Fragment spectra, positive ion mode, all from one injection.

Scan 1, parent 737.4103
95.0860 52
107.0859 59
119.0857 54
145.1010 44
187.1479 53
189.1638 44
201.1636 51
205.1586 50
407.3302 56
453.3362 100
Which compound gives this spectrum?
Likely formula C39H60O13 ([M+H]+, ion C39H61O13+). Collision energy 27.5.
Peaks:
95.0860 C7H11+
107.0859 C8H11+
119.0857 C9H11+
145.1010 C11H13+
187.1479 C14H19+
189.1638 C14H21+
201.1636 C15H21+
205.1586 C14H21O+
407.3302 C29H43O+
453.3362 C30H45O3+

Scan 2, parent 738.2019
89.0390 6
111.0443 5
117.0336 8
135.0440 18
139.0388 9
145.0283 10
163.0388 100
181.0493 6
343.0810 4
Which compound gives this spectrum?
Likely formula C36H32O16 ([M+NH4]+, ion C36H36NO16+). Collision energy 27.5.
Peaks:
89.0390 C7H5+
111.0443 C6H7O2+
117.0336 C8H5O+
135.0440 C8H7O2+
139.0388 C7H7O3+
145.0283 C9H5O2+
163.0388 C9H7O3+
181.0493 C9H9O4+
Chance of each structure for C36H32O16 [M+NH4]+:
O=C(O)C(Cc1ccc(O)c(O)c1)OC(=O)C1C(c2ccc(O)c(O)c2)C(C(=O)OC(Cc2ccc(O)c(O)c2)C(=O)O)C1c1ccc(O)c(O)c1, p=0.19
Sagerinic acid, O=C(O)C(Cc1ccc(O)c(O)c1)OC(=O)C1C(C(=O)OC(Cc2ccc(O)c(O)c2)C(=O)O)C(c2ccc(O)c(O)c2)C1c1ccc(O)c(O)c1, p=0.15
something else, p=0.66

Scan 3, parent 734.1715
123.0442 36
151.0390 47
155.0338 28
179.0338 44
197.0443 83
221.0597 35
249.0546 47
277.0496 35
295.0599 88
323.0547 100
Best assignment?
Likely formula C36H28O16 ([M+NH4]+, ion C36H32NO16+). Collision energy 27.5.
Peaks:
123.0442 C7H7O2+
151.0390 C8H7O3+
155.0338 C7H7O4+
179.0338 C9H7O4+
197.0443 C9H9O5+
221.0597 C15H9O2+
249.0546 C16H9O3+
277.0496 C17H9O4+
295.0599 C17H11O5+
323.0547 C18H11O6+
Chance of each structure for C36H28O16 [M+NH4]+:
Schizotenuin A, O=C(C=Cc1cc(O)c2oc(-c3ccc(O)c(O)c3)c(C(=O)OC(Cc3ccc(O)c(O)c3)C(=O)O)c2c1)OC(Cc1ccc(O)c(O)c1)C(=O)O, p=0.07
O=C(C=Cc1ccc(O)c2oc(-c3ccc(O)c(O)c3)c(C(=O)OC(Cc3ccc(O)c(O)c3)C(=O)O)c12)OC(Cc1ccc(O)c(O)c1)C(=O)O, p=0.03
O=C(C=Cc1cc(O)c2oc(-c3ccc(O)cc3O)c(C(=O)OC(Cc3ccc(O)c(O)c3)C(=O)O)c2c1)OC(Cc1ccc(O)c(O)c1)C(=O)O, p=0.03
something else, p=0.87

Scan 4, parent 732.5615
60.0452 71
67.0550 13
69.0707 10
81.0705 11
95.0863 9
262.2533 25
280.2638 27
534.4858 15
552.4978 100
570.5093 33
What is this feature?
Likely formula C40H77NO10 ([M+H]+, ion C40H78NO10+). Likely class: Sphingolipids. Collision energy 27.5.
Peaks:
60.0452 C2H6NO+
67.0550 C5H7+
69.0707 C5H9+
81.0705 C6H9+
95.0863 C7H11+
262.2533 C18H32N+
280.2638 C18H34NO+
552.4978 C34H66NO4+
570.5093 C34H68NO5+

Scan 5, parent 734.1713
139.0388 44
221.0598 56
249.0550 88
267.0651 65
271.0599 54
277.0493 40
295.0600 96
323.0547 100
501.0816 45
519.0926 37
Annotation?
Likely formula C36H28O16 ([M+NH4]+, ion C36H32NO16+). Collision energy 27.5.
Peaks:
139.0388 C7H7O3+
221.0598 C15H9O2+
249.0550 C16H9O3+
267.0651 C16H11O4+
271.0599 C15H11O5+
277.0493 C17H9O4+
295.0600 C17H11O5+
323.0547 C18H11O6+
501.0816 C27H17O10+
519.0926 C27H19O11+

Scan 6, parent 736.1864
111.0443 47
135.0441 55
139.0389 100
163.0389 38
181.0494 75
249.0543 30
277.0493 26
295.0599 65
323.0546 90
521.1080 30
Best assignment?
Level 2: Salvianolic acid B | C36H30O16 | [M+NH4]+ | O=C(C=Cc1ccc(O)c2c1C(C(=O)OC(Cc1ccc(O)c(O)c1)C(=O)O)C(c1ccc(O)c(O)c1)O2)OC(Cc1ccc(O)c(O)c1)C(=O)O. Collision energy 27.5.
Peaks:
111.0443 C6H7O2+ (*c1ccc(O)c(O)c1)
135.0441 C8H7O2+
139.0389 C7H7O3+
163.0389 C9H7O3+ caffeoyl acylium
181.0494 C9H9O4+ (*C(Cc1ccc(O)c(O)c1)C(=O)O)
249.0543 C16H9O3+
277.0493 C17H9O4+
295.0599 C17H11O5+
323.0546 C18H11O6+
521.1080 C27H21O11+

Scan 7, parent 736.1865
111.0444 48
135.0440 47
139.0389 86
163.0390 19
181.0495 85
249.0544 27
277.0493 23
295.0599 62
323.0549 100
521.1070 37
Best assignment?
C36H30O16, seen as [M+NH4]+. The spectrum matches Salvianolic acid B, O=C(C=Cc1ccc(O)c2c1C(C(=O)OC(Cc1ccc(O)c(O)c1)C(=O)O)C(c1ccc(O)c(O)c1)O2)OC(Cc1ccc(O)c(O)c1)C(=O)O (MSI level 2). Collision energy 27.5.
Peaks:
111.0444 C6H7O2+ (*c1ccc(O)c(O)c1)
135.0440 C8H7O2+
139.0389 C7H7O3+
163.0390 C9H7O3+ caffeoyl acylium
181.0495 C9H9O4+ (*C(Cc1ccc(O)c(O)c1)C(=O)O)
249.0544 C16H9O3+
277.0493 C17H9O4+
295.0599 C17H11O5+
323.0549 C18H11O6+
521.1070 C27H21O11+

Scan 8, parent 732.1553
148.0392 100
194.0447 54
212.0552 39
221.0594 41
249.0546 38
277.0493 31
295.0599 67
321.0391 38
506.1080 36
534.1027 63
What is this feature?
Likely formula C36H29NO16 ([M+H]+, ion C36H30NO16+). Collision energy 27.5.
Peaks:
148.0392 C8H6NO2+
194.0447 C9H8NO4+
212.0552 C9H10NO5+
221.0594 C15H9O2+
249.0546 C16H9O3+
277.0493 C17H9O4+
295.0599 C17H11O5+
506.1080 C26H20NO10+
534.1027 C27H20NO11+
